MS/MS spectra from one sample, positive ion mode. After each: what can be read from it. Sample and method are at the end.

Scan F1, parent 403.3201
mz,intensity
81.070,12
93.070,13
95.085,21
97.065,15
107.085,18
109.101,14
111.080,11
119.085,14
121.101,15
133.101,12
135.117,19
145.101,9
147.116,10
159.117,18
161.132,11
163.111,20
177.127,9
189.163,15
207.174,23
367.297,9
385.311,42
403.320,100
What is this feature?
The ion is best explained as C26H43O3+. RT 286 s.
Peak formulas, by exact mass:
- 403.320 precursor
- 385.311 C26H41O2+ (loss of H2O)
- 207.174 C14H23O+ (loss of C12H20O2)
- 189.163 C14H21+
- 177.127 C12H17O+
- 163.111 C11H15O+
- 161.132 C12H17+
- 159.117 C12H15+
- 147.116 C11H15+
- 145.101 C11H13+
- 133.101 C10H13+
- 119.085 C9H11+
- 111.080 C7H11O+
- 109.101 C8H13+
- 107.085 C8H11+
- 97.065 C6H9O+
- 95.085 C7H11+
- 93.070 C7H9+
- 81.070 C6H9+

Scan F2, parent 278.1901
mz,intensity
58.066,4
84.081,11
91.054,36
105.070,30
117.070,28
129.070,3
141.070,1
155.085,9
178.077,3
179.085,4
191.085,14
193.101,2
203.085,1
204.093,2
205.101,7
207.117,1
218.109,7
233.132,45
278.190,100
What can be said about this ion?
[M+H]+ of Amitriptyline (C20H23N); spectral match. CN(C)CCC=C1c2ccccc2CCc2ccccc21. RT 266 s.
Peak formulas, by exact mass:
- 278.190 precursor
- 233.132 C18H17+ (loss of C2H7N)
- 218.109 C17H14+•
- 207.117 C16H15+ from *C=C1c2ccccc2CCc2ccccc21
- 205.101 C16H13+ from *C=C1c2ccccc2CCc2ccccc21
- 193.101 C15H13+ (loss of C5H11N)
- 191.085 C15H11+ (loss of C5H13N)
- 179.085 C14H11+ (loss of C6H13N)
- 155.085 C12H11+ (loss of C8H13N)
- 141.070 C11H9+ (loss of C9H15N)
- 129.070 C10H9+ (loss of C10H15N)
- 117.070 C9H9+ (loss of C11H15N)
- 105.070 C8H9+ (loss of C12H15N)
- 91.054 C7H7+ benzyl/tropylium
- 84.081 C5H10N+ (loss of C15H14)
- 58.066 C3H8N+ dimethyliminium

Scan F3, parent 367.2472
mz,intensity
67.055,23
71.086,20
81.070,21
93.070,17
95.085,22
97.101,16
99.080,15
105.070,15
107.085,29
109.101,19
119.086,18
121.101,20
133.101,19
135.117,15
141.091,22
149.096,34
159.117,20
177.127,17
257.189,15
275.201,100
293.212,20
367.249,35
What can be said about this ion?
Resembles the [M+H-H2O]+ spectrum of FA 18:2;O3 (m/z 311.2217); the precursor differs by +C3H4O. 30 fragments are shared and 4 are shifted. Ion formula C21H35O5+. Treat the relationship as a lead only. RT 273 s.
Peak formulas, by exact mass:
- 367.249 precursor
- 293.212 C18H29O3+ (loss of C3H6O2)
- 275.201 C18H27O2+ (loss of C3H8O3)
- 257.189 C18H25O+ (loss of C3H10O4)
- 177.127 C12H17O+ (loss of C9H18O4)
- 159.117 C12H15+
- 149.096 C10H13O+
- 133.101 C10H13+
- 119.086 C9H11+
- 109.101 C8H13+
- 107.085 C8H11+
- 105.070 C8H9+
- 97.101 C7H13+
- 95.085 C7H11+
- 93.070 C7H9+
- 81.070 C6H9+
- 67.055 C5H7+

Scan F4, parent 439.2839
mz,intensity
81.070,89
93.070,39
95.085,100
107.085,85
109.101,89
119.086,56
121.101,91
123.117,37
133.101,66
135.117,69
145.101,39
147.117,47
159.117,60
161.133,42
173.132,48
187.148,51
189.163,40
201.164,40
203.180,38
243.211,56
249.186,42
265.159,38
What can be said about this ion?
The ion is C28H39O4+. (p = 0.93). RT 287 s.
Peak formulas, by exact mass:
- 265.159 C19H21O+ (loss of C9H18O3)
- 243.211 C18H27+ (loss of C10H12O4)
- 203.180 C15H23+
- 201.164 C15H21+
- 189.163 C14H21+
- 187.148 C14H19+
- 173.132 C13H17+
- 161.133 C12H17+
- 159.117 C12H15+
- 147.117 C11H15+
- 145.101 C11H13+
- 133.101 C10H13+
- 123.117 C9H15+
- 119.086 C9H11+
- 109.101 C8H13+
- 107.085 C8H11+
- 95.085 C7H11+
- 93.070 C7H9+
- 81.070 C6H9+

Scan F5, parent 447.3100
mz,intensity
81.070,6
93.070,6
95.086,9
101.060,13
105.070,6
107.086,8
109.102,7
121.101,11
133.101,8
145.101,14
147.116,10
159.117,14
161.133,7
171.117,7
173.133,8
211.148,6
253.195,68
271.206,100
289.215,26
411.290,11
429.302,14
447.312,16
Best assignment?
The ion is C27H43O5+. (p = 1.00). RT 285 s.
Peak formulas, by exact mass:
- 447.312 precursor
- 411.290 C27H39O3+ (loss of 2 H2O)
- 289.215 C19H29O2+ (loss of C8H14O3)
- 271.206 C19H27O+ (loss of C8H16O4)
- 253.195 C19H25+ (loss of C8H18O5)
- 211.148 C16H19+
- 173.133 C13H17+
- 171.117 C13H15+
- 161.133 C12H17+
- 159.117 C12H15+
- 147.116 C11H15+
- 145.101 C11H13+
- 133.101 C10H13+
- 109.102 C8H13+
- 107.086 C8H11+
- 105.070 C8H9+
- 101.060 C5H9O2+
- 95.086 C7H11+
- 93.070 C7H9+
- 81.070 C6H9+

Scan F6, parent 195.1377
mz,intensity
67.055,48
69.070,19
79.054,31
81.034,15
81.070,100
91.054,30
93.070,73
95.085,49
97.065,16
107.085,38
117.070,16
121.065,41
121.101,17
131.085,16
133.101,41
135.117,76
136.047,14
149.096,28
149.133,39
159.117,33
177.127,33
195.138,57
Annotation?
The ion is C12H19O2+. (p = 1.00). RT 265 s.
Peak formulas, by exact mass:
- 195.138 precursor
- 177.127 C12H17O+ (loss of H2O)
- 159.117 C12H15+ (loss of 2 H2O)
- 149.133 C11H17+ (loss of CH2O2)
- 149.096 C10H13O+ (loss of C2H6O)
- 133.101 C10H13+ (loss of C2H6O2)
- 131.085 C10H11+ (loss of C2H8O2)
- 121.065 C8H9O+ (loss of C4H10O)
- 117.070 C9H9+ (loss of C3H10O2)
- 107.085 C8H11+ (loss of C4H8O2)
- 97.065 C6H9O+ (loss of C6H10O)
- 95.085 C7H11+ (loss of C5H8O2)
- 93.070 C7H9+ (loss of C5H10O2)
- 91.054 C7H7+ (loss of C5H12O2)
- 81.070 C6H9+ (loss of C6H10O2)
- 81.034 C5H5O+ (loss of C7H14O)
- 79.054 C6H7+ (loss of C6H12O2)
- 69.070 C5H9+ (loss of C7H10O2)
- 67.055 C5H7+ (loss of C7H12O2)

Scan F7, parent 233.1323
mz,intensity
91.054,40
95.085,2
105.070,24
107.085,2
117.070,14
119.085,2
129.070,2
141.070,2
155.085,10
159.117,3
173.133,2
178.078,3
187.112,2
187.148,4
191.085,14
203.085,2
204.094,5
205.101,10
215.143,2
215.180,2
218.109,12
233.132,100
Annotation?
The ion is C18H17+. (p = 1.00). RT 265 s.
Peak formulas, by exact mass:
- 233.132 precursor
- 218.109 C17H14+•
- 205.101 C16H13+ (loss of C2H4)
- 204.094 C16H12+•
- 203.085 C16H11+ (loss of C2H6)
- 191.085 C15H11+ (loss of C3H6)
- 155.085 C12H11+ (loss of C6H6)
- 129.070 C10H9+ (loss of C8H8)
- 119.085 C9H11+ (loss of C9H6)
- 117.070 C9H9+ (loss of C9H8)
- 107.085 C8H11+ (loss of C10H6)
- 105.070 C8H9+ (loss of C10H8)
- 95.085 C7H11+ (loss of C11H6)
- 91.054 C7H7+ (loss of C11H10)

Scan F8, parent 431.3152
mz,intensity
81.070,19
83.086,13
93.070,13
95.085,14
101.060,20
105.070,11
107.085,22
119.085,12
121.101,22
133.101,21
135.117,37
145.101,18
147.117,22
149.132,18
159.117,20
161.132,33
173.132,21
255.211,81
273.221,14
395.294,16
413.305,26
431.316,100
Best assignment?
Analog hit: Tigogenin | CC1CCC2(OC1)OC1CC3C4CCC5CC(O)CCC5(C)C4CCC3(C)C1C2C | [M+H-H2O]+ | delta +31.9898 | +O2. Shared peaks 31, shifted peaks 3. That gives C27H43O4+. Suggests two more oxygens. Treat the relationship as a lead only. RT 280 s.
Peak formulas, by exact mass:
- 431.316 precursor
- 413.305 C27H41O3+ (loss of H2O)
- 255.211 C19H27+ (loss of C8H16O4)
- 173.132 C13H17+
- 161.132 C12H17+
- 159.117 C12H15+
- 149.132 C11H17+
- 147.117 C11H15+
- 145.101 C11H13+
- 133.101 C10H13+
- 119.085 C9H11+
- 107.085 C8H11+
- 105.070 C8H9+
- 101.060 C5H9O2+
- 95.085 C7H11+
- 93.070 C7H9+
- 83.086 C6H11+
- 81.070 C6H9+

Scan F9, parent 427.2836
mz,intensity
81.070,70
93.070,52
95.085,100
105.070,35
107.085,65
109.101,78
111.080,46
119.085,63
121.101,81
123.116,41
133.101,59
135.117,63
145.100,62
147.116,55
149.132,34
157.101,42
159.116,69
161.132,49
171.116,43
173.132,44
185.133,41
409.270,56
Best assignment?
Ion formula probably C27H39O4+. (p = 0.77). RT 277 s.
Peak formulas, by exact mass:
- 185.133 C14H17+
- 173.132 C13H17+
- 171.116 C13H15+
- 161.132 C12H17+
- 159.116 C12H15+
- 157.101 C12H13+
- 149.132 C11H17+
- 147.116 C11H15+
- 145.100 C11H13+
- 133.101 C10H13+
- 123.116 C9H15+
- 119.085 C9H11+
- 111.080 C7H11O+
- 109.101 C8H13+
- 107.085 C8H11+
- 105.070 C8H9+
- 95.085 C7H11+
- 93.070 C7H9+
- 81.070 C6H9+

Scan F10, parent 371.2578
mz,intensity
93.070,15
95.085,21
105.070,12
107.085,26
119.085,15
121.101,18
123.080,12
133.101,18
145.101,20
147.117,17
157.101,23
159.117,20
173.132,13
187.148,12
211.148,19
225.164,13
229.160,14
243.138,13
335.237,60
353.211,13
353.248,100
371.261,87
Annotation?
No annotation. RT 278 s.

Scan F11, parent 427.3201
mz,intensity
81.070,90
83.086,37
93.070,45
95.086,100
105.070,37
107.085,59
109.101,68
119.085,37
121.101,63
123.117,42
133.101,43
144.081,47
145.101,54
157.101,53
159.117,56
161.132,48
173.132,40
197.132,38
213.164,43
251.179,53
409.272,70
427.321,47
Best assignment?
The ion is C28H43O3+. (p = 1.00). RT 267 s.
Peak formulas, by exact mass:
- 427.321 precursor
- 251.179 C19H23+ (loss of C9H20O3)
- 213.164 C16H21+
- 197.132 C15H17+
- 173.132 C13H17+
- 161.132 C12H17+
- 159.117 C12H15+
- 157.101 C12H13+
- 145.101 C11H13+
- 133.101 C10H13+
- 123.117 C9H15+
- 119.085 C9H11+
- 109.101 C8H13+
- 107.085 C8H11+
- 105.070 C8H9+
- 95.086 C7H11+
- 93.070 C7H9+
- 83.086 C6H11+
- 81.070 C6H9+

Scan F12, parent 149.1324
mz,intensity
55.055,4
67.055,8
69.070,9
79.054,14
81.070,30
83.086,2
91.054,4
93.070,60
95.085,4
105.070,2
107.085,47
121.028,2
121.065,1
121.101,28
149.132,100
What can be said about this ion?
The ion is C11H17+. (p = 1.00). RT 266 s.
Peak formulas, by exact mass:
- 149.132 precursor
- 107.085 C8H11+ (loss of C3H6)
- 95.085 C7H11+ (loss of C4H6)
- 93.070 C7H9+ (loss of C4H8)
- 91.054 C7H7+ (loss of C4H10)
- 81.070 C6H9+ (loss of C5H8)
- 79.054 C6H7+ (loss of C5H10)
- 69.070 C5H9+ (loss of C6H8)
- 67.055 C5H7+ (loss of C6H10)
- 55.055 C4H7+ (loss of C7H10)

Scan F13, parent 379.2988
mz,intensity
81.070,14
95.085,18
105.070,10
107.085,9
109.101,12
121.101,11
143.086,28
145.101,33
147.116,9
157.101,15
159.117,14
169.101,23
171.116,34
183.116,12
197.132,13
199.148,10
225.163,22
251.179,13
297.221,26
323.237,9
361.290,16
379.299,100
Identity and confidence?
The ion is C27H39O+. Likely class: Steroids and steroid derivatives. (p = 1.00). RT 285 s.
Peak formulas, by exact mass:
- 379.299 precursor
- 361.290 C27H37+ (loss of H2O)
- 323.237 C23H31O+ (loss of C4H8)
- 297.221 C21H29O+ (loss of C6H10)
- 251.179 C19H23+ (loss of C8H16O)
- 225.163 C17H21+ (loss of C10H18O)
- 199.148 C15H19+ (loss of C12H20O)
- 197.132 C15H17+ (loss of C12H22O)
- 183.116 C14H15+ (loss of C13H24O)
- 171.116 C13H15+
- 169.101 C13H13+
- 159.117 C12H15+
- 157.101 C12H13+
- 147.116 C11H15+
- 145.101 C11H13+
- 143.086 C11H11+
- 109.101 C8H13+
- 107.085 C8H11+
- 105.070 C8H9+
- 95.085 C7H11+
- 81.070 C6H9+

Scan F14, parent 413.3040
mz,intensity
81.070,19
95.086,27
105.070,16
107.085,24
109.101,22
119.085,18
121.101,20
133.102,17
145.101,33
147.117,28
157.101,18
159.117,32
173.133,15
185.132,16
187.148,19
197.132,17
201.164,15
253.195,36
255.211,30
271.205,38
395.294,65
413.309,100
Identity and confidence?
Unknown. RT 274 s.

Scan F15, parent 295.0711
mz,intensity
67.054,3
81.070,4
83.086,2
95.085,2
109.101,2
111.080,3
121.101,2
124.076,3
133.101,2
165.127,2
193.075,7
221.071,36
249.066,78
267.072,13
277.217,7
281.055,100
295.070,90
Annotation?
The ion is C16H11N2O4+. (p = 0.99). RT 263 s.
Peak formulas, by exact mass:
- 295.070 precursor
- 281.055 C15H9N2O4+ (loss of CH2)
- 249.066 C15H9N2O2+ (loss of CH2O2)
- 221.071 C14H9N2O+ (loss of C2H2O3)
- 193.075 C13H9N2+ (loss of C3H2O4)

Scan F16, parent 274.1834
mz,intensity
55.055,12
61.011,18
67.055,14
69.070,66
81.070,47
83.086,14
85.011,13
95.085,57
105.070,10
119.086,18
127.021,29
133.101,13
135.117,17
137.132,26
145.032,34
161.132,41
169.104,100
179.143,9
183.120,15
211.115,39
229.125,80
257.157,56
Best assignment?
The ion is C14H28NO2S+. (p = 0.93). RT 269 s.
Peak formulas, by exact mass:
- 257.157 C14H25O2S+ (loss of NH3)
- 229.125 C12H21O2S+ (loss of C2H7N)
- 211.115 C12H19OS+ (loss of C2H9NO)
- 183.120 C11H19S+ (loss of C3H9NO2)
- 179.143 C12H19O+ (loss of C2H9NOS)
- 169.104 C10H17S+ (loss of C4H11NO2)
- 161.132 C12H17+ (loss of C2H11NO2S)
- 145.032 C6H9O2S+ (loss of C8H19N)
- 137.132 C10H17+ (loss of C4H11NO2S)
- 133.101 C10H13+ (loss of C4H15NO2S)
- 127.021 C6H7OS+ (loss of C8H21NO)
- 119.086 C9H11+ (loss of C5H17NO2S)
- 105.070 C8H9+ (loss of C6H19NO2S)
- 95.085 C7H11+ (loss of C7H17NO2S)
- 85.011 C4H5S+ (loss of C10H23NO2)
- 83.086 C6H11+ (loss of C8H17NO2S)
- 81.070 C6H9+ (loss of C8H19NO2S)
- 69.070 C5H9+
- 67.055 C5H7+
- 61.011 C2H5S+
- 55.055 C4H7+

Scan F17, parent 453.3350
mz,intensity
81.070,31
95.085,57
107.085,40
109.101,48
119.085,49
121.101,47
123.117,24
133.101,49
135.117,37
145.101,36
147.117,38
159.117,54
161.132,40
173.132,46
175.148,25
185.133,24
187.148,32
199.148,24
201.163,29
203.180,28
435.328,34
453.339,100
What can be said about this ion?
Unassigned. RT 276 s.

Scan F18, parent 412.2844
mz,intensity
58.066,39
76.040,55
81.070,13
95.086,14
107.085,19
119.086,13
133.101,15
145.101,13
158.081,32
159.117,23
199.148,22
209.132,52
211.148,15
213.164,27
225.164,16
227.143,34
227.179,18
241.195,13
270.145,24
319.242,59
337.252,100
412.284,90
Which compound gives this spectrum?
The ion is C26H38NO3+. (p = 0.99). RT 270 s.
Peak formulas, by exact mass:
- 412.284 precursor
- 337.252 C24H33O+ (loss of C2H5NO2)
- 319.242 C24H31+ (loss of C2H7NO3)
- 241.195 C18H25+ (loss of C8H13NO3)
- 227.179 C17H23+ (loss of C9H15NO3)
- 227.143 C16H19O+ (loss of C10H19NO2)
- 225.164 C17H21+ (loss of C9H17NO3)
- 213.164 C16H21+ (loss of C10H17NO3)
- 211.148 C16H19+
- 209.132 C16H17+
- 199.148 C15H19+
- 159.117 C12H15+
- 158.081 C7H12NO3+
- 145.101 C11H13+
- 133.101 C10H13+
- 119.086 C9H11+
- 107.085 C8H11+
- 95.086 C7H11+
- 81.070 C6H9+
- 76.040 C2H6NO2+
- 58.066 C3H8N+

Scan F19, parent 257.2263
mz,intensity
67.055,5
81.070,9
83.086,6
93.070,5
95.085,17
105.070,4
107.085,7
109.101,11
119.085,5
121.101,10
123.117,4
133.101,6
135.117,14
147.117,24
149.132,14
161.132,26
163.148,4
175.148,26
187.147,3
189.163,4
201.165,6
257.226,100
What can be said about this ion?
The ion is C19H29+. (p = 1.00). RT 260 s.
Candidates, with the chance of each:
- Androstane-3,17-diol, CC12CCC3C(CCC4CC(O)CCC43C)C1CCC2O as [M+H-2H2O]+: 12%
- CC12CCCC1C1CC=C3CC(O)CCC3(C)C1CC2 as [M+H-H2O]+: 9%
- CC12CCCC=C1CCC1C2CCC2(C)C(O)CCC12 as [M+H-H2O]+: 9%
- not listed: 70%
Peak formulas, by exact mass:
- 257.226 precursor
- 201.165 C15H21+ (loss of C4H8)
- 189.163 C14H21+ (loss of C5H8)
- 187.147 C14H19+ (loss of C5H10)
- 175.148 C13H19+ (loss of C6H10)
- 163.148 C12H19+ (loss of C7H10)
- 161.132 C12H17+ (loss of C7H12)
- 149.132 C11H17+ (loss of C8H12)
- 147.117 C11H15+ (loss of C8H14)
- 133.101 C10H13+ (loss of C9H16)
- 123.117 C9H15+ (loss of C10H14)
- 119.085 C9H11+ (loss of C10H18)
- 109.101 C8H13+ (loss of C11H16)
- 107.085 C8H11+ (loss of C11H18)
- 105.070 C8H9+ (loss of C11H20)
- 95.085 C7H11+ (loss of C12H18)
- 93.070 C7H9+ (loss of C12H20)
- 83.086 C6H11+ (loss of C13H18)
- 81.070 C6H9+ (loss of C13H20)
- 67.055 C5H7+ (loss of C14H22)

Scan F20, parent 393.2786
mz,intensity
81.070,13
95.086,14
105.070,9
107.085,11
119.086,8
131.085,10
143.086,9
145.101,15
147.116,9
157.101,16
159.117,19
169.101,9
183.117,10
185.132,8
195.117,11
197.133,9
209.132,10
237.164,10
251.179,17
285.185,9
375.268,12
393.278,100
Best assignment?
The ion is C27H37O2+. (p = 0.97). RT 273 s.
Peak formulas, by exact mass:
- 393.278 precursor
- 375.268 C27H35O+ (loss of H2O)
- 285.185 C19H25O2+ (loss of C8H12)
- 251.179 C19H23+ (loss of C8H14O2)
- 237.164 C18H21+ (loss of C9H16O2)
- 209.132 C16H17+ (loss of C11H20O2)
- 197.133 C15H17+ (loss of C12H20O2)
- 195.117 C15H15+ (loss of C12H22O2)
- 185.132 C14H17+
- 183.117 C14H15+
- 169.101 C13H13+
- 159.117 C12H15+
- 157.101 C12H13+
- 147.116 C11H15+
- 145.101 C11H13+
- 143.086 C11H11+
- 131.085 C10H11+
- 119.086 C9H11+
- 107.085 C8H11+
- 105.070 C8H9+
- 95.086 C7H11+
- 81.070 C6H9+

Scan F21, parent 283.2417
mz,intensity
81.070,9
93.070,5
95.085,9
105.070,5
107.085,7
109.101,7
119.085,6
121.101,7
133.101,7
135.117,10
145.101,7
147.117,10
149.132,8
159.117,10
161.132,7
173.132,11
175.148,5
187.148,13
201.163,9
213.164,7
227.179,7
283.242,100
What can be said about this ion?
The ion is C21H31+. (p = 0.95). RT 282 s.
Peak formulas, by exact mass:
- 283.242 precursor
- 227.179 C17H23+ (loss of C4H8)
- 213.164 C16H21+ (loss of C5H10)
- 201.163 C15H21+ (loss of C6H10)
- 187.148 C14H19+ (loss of C7H12)
- 175.148 C13H19+ (loss of C8H12)
- 173.132 C13H17+ (loss of C8H14)
- 161.132 C12H17+ (loss of C9H14)
- 159.117 C12H15+ (loss of C9H16)
- 149.132 C11H17+ (loss of C10H14)
- 147.117 C11H15+ (loss of C10H16)
- 145.101 C11H13+ (loss of C10H18)
- 133.101 C10H13+ (loss of C11H18)
- 119.085 C9H11+ (loss of C12H20)
- 109.101 C8H13+ (loss of C13H18)
- 107.085 C8H11+ (loss of C13H20)
- 105.070 C8H9+ (loss of C13H22)
- 95.085 C7H11+ (loss of C14H20)
- 93.070 C7H9+ (loss of C14H22)
- 81.070 C6H9+

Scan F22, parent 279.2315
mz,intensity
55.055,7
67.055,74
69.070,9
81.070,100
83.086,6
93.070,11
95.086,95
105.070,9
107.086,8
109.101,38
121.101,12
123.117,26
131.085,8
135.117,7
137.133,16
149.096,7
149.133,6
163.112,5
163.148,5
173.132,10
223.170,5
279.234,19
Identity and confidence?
The ion is C18H31O2+. (p = 1.00). RT 283 s.
Peak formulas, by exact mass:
- 279.234 precursor
- 223.170 C14H23O2+ (loss of C4H8)
- 163.148 C12H19+ (loss of C6H12O2)
- 163.112 C11H15O+ (loss of C7H16O)
- 149.133 C11H17+ (loss of C7H14O2)
- 149.096 C10H13O+ (loss of C8H18O)
- 137.133 C10H17+ (loss of C8H14O2)
- 131.085 C10H11+ (loss of C8H20O2)
- 123.117 C9H15+ (loss of C9H16O2)
- 109.101 C8H13+ (loss of C10H18O2)
- 107.086 C8H11+ (loss of C10H20O2)
- 105.070 C8H9+ (loss of C10H22O2)
- 95.086 C7H11+ (loss of C11H20O2)
- 93.070 C7H9+ (loss of C11H22O2)
- 83.086 C6H11+ (loss of C12H20O2)
- 81.070 C6H9+ (loss of C12H22O2)
- 69.070 C5H9+
- 67.055 C5H7+
- 55.055 C4H7+

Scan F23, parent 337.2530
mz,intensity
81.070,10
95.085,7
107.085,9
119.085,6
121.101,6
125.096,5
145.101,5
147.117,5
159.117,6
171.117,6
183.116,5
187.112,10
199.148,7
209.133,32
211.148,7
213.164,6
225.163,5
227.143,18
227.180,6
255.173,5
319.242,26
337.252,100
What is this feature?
The ion is C24H33O+. (p = 0.90). RT 284 s.
Peak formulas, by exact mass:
- 337.252 precursor
- 319.242 C24H31+ (loss of H2O)
- 255.173 C18H23O+ (loss of C6H10)
- 227.180 C17H23+ (loss of C7H10O)
- 227.143 C16H19O+ (loss of C8H14)
- 225.163 C17H21+ (loss of C7H12O)
- 213.164 C16H21+ (loss of C8H12O)
- 211.148 C16H19+ (loss of C8H14O)
- 209.133 C16H17+ (loss of C8H16O)
- 199.148 C15H19+ (loss of C9H14O)
- 187.112 C13H15O+ (loss of C11H18)
- 183.116 C14H15+ (loss of C10H18O)
- 171.117 C13H15+ (loss of C11H18O)
- 159.117 C12H15+ (loss of C12H18O)
- 147.117 C11H15+ (loss of C13H18O)
- 145.101 C11H13+ (loss of C13H20O)
- 125.096 C8H13O+
- 119.085 C9H11+
- 107.085 C8H11+
- 95.085 C7H11+
- 81.070 C6H9+

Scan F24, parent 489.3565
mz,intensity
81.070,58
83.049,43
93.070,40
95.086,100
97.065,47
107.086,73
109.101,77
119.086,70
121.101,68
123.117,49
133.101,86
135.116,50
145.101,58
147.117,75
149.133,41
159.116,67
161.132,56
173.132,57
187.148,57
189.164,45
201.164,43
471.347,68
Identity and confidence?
The ion is C30H49O5+. (p = 1.00). RT 276 s.
Peak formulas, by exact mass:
- 471.347 C30H47O4+ (loss of H2O)
- 201.164 C15H21+
- 189.164 C14H21+
- 187.148 C14H19+
- 173.132 C13H17+
- 161.132 C12H17+
- 159.116 C12H15+
- 149.133 C11H17+
- 147.117 C11H15+
- 145.101 C11H13+
- 133.101 C10H13+
- 123.117 C9H15+
- 119.086 C9H11+
- 109.101 C8H13+
- 107.086 C8H11+
- 97.065 C6H9O+
- 95.086 C7H11+
- 93.070 C7H9+
- 83.049 C5H7O+
- 81.070 C6H9+

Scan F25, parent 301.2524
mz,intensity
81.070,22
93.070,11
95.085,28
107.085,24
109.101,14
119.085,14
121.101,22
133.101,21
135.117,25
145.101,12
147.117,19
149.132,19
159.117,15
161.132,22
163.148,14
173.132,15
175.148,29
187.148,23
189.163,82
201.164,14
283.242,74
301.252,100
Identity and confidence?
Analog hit: Androsterone | CC12CCC3C(CCC4CC(O)CCC43C)C1CCC2=O | [M+H-H2O]+ | delta +28.0313 | +C2H4. 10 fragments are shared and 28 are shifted. Ion formula C21H33O+. RT 282 s.
Peak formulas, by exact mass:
- 301.252 precursor
- 283.242 C21H31+ (loss of H2O)
- 201.164 C15H21+ (loss of C6H12O)
- 189.163 C14H21+ (loss of C7H12O)
- 187.148 C14H19+ (loss of C7H14O)
- 175.148 C13H19+ (loss of C8H14O)
- 173.132 C13H17+ (loss of C8H16O)
- 163.148 C12H19+ (loss of C9H14O)
- 161.132 C12H17+ (loss of C9H16O)
- 159.117 C12H15+ (loss of C9H18O)
- 149.132 C11H17+ (loss of C10H16O)
- 147.117 C11H15+ (loss of C10H18O)
- 145.101 C11H13+ (loss of C10H20O)
- 133.101 C10H13+ (loss of C11H20O)
- 119.085 C9H11+ (loss of C12H22O)
- 109.101 C8H13+ (loss of C13H20O)
- 107.085 C8H11+ (loss of C13H22O)
- 95.085 C7H11+
- 93.070 C7H9+
- 81.070 C6H9+

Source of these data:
Source given for the study: environmental samples
Mass spectrometer: Q Exactive
Method: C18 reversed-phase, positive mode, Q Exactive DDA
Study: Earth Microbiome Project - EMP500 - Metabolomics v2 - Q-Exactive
